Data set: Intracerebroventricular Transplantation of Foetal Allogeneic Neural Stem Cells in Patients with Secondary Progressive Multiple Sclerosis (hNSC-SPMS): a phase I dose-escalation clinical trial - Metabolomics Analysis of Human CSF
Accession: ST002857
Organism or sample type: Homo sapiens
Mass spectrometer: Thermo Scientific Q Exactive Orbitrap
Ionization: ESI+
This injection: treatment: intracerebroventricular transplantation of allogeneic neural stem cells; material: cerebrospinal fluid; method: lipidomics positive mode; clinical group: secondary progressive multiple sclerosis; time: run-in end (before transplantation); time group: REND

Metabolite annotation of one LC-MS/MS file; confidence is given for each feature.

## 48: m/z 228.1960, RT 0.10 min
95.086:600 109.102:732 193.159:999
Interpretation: Composition C13H26NO2+; not identified further.
Fragment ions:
- 193.159 = C13H21O+
- 109.102 = C8H13+
- 95.086 = C7H11+

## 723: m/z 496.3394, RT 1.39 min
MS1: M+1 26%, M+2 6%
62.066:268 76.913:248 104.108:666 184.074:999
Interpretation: Composition C24H51NO7P+; not identified further.
Fragment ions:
- 184.074 = C5H15NO4P+
- 104.108 = C5H14NO+

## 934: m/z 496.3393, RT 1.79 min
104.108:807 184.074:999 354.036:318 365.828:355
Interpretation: Composition C24H51NO7P+; not identified further.
Fragment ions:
- 184.074 = C5H15NO4P+
- 104.108 = C5H14NO+

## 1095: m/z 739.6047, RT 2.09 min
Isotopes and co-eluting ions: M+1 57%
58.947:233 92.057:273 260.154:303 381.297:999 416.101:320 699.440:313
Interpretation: C42H84NaO8+; most likely C21H42O4 as [2M+Na]+. No structure assigned. This ion alone may not settle the call.
Fragment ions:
- 381.297 = C21H42NaO4+

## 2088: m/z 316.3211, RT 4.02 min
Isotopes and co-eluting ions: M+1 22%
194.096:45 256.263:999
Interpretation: Composition C19H42NO2+; not identified further.
Fragment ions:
- 256.263 = C16H34NO+
Possible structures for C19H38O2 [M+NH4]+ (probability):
- FA 19:0, CCCCCCCCCCCCCCCCCCC(=O)O (11%)
- something else (89%)

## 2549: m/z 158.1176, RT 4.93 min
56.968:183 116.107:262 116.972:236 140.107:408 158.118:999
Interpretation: Composition C8H16NO2+; not identified further.
Fragment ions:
- 158.118 = C8H16NO2+ (precursor)
- 140.107 = C8H14NO+
- 116.107 = C6H14NO+
